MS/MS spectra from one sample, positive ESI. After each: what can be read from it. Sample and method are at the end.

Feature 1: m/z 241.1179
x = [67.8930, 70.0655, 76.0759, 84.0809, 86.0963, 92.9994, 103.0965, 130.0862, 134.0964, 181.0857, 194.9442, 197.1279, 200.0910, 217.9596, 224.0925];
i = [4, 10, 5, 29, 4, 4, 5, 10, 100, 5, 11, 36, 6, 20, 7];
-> C11H17N2O4+; most likely C11H16N2O4 as [M+H]+. No structure assigned. Class: Carboxylic acids and derivatives. RT = 1.5 min.
Peaks:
  70.0655 = C4H8N+
  76.0759 = C3H10NO+
  84.0809 = C5H10N+
  130.0862 = C6H12NO2+
  134.0964 = C9H12N+
  181.0857 = C10H13O3+ loss of CH4N2O
  197.1279 = C10H17N2O2+ loss of CO2
  200.0910 = C9H14NO4+ loss of C2H3N
  224.0925 = C11H14NO4+ loss of NH3
Possible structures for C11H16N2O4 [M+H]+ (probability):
  NC(CCCCn1cccc1C(=O)O)C(=O)O (in silico), p=0.12
  not listed, p=0.88

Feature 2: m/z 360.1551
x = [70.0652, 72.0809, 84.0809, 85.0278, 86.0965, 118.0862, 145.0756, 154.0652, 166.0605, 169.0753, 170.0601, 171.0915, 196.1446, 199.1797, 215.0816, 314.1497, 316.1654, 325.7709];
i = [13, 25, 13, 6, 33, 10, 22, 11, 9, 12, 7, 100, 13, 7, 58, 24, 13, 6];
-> C18H22N3O5+; most likely C18H21N3O5 as [M+H]+. No structure assigned. RT = 1.5 min.
Peaks:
  70.0652 = C4H8N+
  72.0809 = C4H10N+
  84.0809 = C5H10N+
  85.0278 = C4H5O2+
  86.0965 = C5H12N+
  118.0862 = C5H12NO2+
  145.0756 = C9H9N2+
  154.0652 = C11H8N+
  166.0605 = C7H8N3O2+
  169.0753 = C11H9N2+
  170.0601 = C11H8NO+
  171.0915 = C11H11N2+
  196.1446 = C10H18N3O+
  215.0816 = C12H11N2O2+
  314.1497 = C17H20N3O3+ loss of CH2O2
  316.1654 = C17H22N3O3+ loss of CO2
Possible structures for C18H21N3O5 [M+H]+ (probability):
  CC(C)C(NC(=O)C1Cc2c([nH]c3ccccc23)C(C(=O)O)N1)C(=O)O (in silico), p=0.10
  not listed, p=0.90

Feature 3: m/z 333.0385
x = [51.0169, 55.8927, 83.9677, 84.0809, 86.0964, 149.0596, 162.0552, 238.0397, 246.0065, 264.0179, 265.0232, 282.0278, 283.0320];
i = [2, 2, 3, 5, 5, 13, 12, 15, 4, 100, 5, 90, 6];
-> Formula C11H12N2O8S ([M+H]+), rings plus double bonds: 7. No structure assigned. RT = 1.6 min.
Peaks:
  84.0809 = C5H10N+
  149.0596 = C9H9O2+
  162.0552 = C9H8NO2+
  238.0397 = C10H10N2O3S+•
  246.0065 = C8H8NO6S+ loss of C3H5NO2
  264.0179 = C8H10NO7S+ loss of C3H3NO

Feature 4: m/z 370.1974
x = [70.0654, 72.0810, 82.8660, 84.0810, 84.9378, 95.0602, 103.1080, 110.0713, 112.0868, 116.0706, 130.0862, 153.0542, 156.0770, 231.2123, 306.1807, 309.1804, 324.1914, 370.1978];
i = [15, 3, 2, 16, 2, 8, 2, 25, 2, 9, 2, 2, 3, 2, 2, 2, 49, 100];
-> C17H28N3O6+; most likely C17H27N3O6 as [M+H]+. No structure assigned. Class: Carboxylic acids and derivatives. RT = 2.1 min.
Peaks:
  70.0654 = C4H8N+
  72.0810 = C4H10N+
  84.0810 = C5H10N+
  95.0602 = C5H7N2+
  110.0713 = C5H8N3+
  112.0868 = C5H10N3+
  116.0706 = C5H10NO2+
  130.0862 = C6H12NO2+
  153.0542 = C8H9O3+
  156.0770 = C6H10N3O2+
  306.1807 = C16H24N3O3+ loss of CH2O2 + H2O
  309.1804 = C16H25N2O4+ loss of CH3NO2
  324.1914 = C16H26N3O4+ loss of CH2O2
  370.1978 = C17H28N3O6+ precursor
Possible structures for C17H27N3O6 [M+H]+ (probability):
  O=C(O)CCCCCCCCC(O)C(=O)NC(Cc1cnc[nH]1)C(=O)O (in silico), p=0.09
  O=C(O)CCCCCCCC(O)CC(=O)NC(Cc1cnc[nH]1)C(=O)O (in silico), p=0.05
  not listed, p=0.86

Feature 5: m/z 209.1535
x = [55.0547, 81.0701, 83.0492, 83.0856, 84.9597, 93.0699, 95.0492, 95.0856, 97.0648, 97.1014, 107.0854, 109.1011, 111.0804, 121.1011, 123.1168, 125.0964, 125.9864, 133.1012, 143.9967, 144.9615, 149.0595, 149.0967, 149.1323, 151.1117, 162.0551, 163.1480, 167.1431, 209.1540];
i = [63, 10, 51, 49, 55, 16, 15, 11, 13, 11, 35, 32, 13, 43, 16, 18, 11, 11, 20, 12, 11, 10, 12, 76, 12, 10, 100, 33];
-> The ion is C13H21O2+. RT = 2.1 min.
Peaks:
  55.0547 = C4H7+
  81.0701 = C6H9+
  83.0492 = C5H7O+
  83.0856 = C6H11+
  93.0699 = C7H9+
  95.0492 = C6H7O+
  95.0856 = C7H11+
  97.0648 = C6H9O+
  97.1014 = C7H13+
  107.0854 = C8H11+
  109.1011 = C8H13+
  111.0804 = C7H11O+ loss of C6H10O
  121.1011 = C9H13+ loss of C4H8O2
  123.1168 = C9H15+ loss of C4H6O2
  125.0964 = C8H13O+ loss of C5H8O
  133.1012 = C10H13+ loss of C3H8O2
  149.0967 = C10H13O+ loss of C3H8O
  149.1323 = C11H17+ loss of C2H4O2
  151.1117 = C10H15O+ loss of C3H6O
  163.1480 = C12H19+ loss of CH2O2
  167.1431 = C11H19O+ loss of C2H2O
  209.1540 = C13H21O2+ precursor

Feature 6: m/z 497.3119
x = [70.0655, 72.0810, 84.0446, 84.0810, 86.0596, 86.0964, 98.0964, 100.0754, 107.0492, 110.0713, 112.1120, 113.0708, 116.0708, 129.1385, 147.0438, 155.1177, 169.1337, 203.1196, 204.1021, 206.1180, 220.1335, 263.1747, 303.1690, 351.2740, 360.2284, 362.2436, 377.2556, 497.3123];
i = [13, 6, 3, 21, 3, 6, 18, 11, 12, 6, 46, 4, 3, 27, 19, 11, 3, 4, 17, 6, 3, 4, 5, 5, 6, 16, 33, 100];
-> C28H41N4O4+; most likely C28H40N4O4 as [M+H]+. No structure assigned. RT = 2.2 min.
Peaks:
  70.0655 = C4H8N+
  72.0810 = C4H10N+
  84.0446 = C4H6NO+
  84.0810 = C5H10N+
  86.0596 = C4H8NO+
  86.0964 = C5H12N+
  98.0964 = C6H12N+
  100.0754 = C5H10NO+
  107.0492 = C7H7O+
  110.0713 = C5H8N3+
  112.1120 = C7H14N+
  113.0708 = C5H9N2O+
  116.0708 = C5H10NO2+
  129.1385 = C7H17N2+
  147.0438 = C9H7O2+
  155.1177 = C8H15N2O+
  169.1337 = C9H17N2O+
  204.1021 = C12H14NO2+
  206.1180 = C12H16NO2+
  220.1335 = C13H18NO2+
  263.1747 = C15H23N2O2+
  303.1690 = C17H23N2O3+
  351.2740 = C19H35N4O2+
  360.2284 = C20H30N3O3+
  362.2436 = C20H32N3O3+
  377.2556 = C20H33N4O3+
  497.3123 = C28H41N4O4+ precursor
Possible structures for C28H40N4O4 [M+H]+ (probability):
  O=C1CC(c2ccc(O)cc2)NCCCNCCCCN(C(=O)CCc2ccc(O)cc2)CCCN1 (in silico), p=0.20
  not listed, p=0.80

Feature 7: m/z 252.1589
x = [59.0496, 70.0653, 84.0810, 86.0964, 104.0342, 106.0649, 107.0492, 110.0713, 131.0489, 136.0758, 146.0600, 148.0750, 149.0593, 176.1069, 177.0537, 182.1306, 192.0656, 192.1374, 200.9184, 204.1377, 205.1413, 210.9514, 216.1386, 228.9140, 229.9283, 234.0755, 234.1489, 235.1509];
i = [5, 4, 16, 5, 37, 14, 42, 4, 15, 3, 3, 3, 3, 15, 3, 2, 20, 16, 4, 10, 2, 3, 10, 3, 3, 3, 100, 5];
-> The ion is C14H22NO3+. RT = 2.2 min.
Peaks:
  59.0496 = C3H7O+
  70.0653 = C4H8N+
  84.0810 = C5H10N+
  86.0964 = C5H12N+
  104.0342 = C3H6NO3+
  106.0649 = C7H8N+
  107.0492 = C7H7O+
  131.0489 = C9H7O+
  176.1069 = C11H14NO+ loss of C3H8O2
  192.1374 = C12H18NO+ loss of C2H4O2
  204.1377 = C13H18NO+ loss of CH4O2
  216.1386 = C14H18NO+ loss of 2 H2O
  234.1489 = C14H20NO2+ loss of H2O

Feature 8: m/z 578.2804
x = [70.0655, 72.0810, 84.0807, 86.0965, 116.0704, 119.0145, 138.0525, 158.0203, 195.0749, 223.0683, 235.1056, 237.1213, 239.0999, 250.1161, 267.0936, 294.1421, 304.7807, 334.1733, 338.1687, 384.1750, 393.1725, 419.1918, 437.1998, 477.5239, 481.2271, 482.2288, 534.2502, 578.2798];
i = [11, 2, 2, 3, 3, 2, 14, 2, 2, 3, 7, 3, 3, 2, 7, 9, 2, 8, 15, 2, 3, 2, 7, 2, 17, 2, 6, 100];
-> C25H41N5NaO9+; most likely C25H41N5O9 as [M+Na]+. No structure assigned. RT = 2.3 min.
Peaks:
  70.0655 = C4H8N+
  72.0810 = C4H10N+
  84.0807 = C5H10N+
  86.0965 = C5H12N+
  116.0704 = C5H10NO2+
  138.0525 = C5H9NNaO2+
  235.1056 = C10H16N2NaO3+
  237.1213 = C10H18N2NaO3+
  239.0999 = C9H16N2NaO4+
  250.1161 = C10H17N3NaO3+
  267.0936 = C7H15N4O7+
  338.1687 = C14H25N3NaO5+
  437.1998 = C18H30N4NaO7+
  578.2798 = C25H41N5NaO9+ precursor

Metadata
Species: Mus musculus
MS platform: Q Exactive
Preparation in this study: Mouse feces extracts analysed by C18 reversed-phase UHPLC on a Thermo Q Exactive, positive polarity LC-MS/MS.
Medium: normal chow diet
Genotype: wild type
Material: feces
Data set: SEED - Fpr1
Accession: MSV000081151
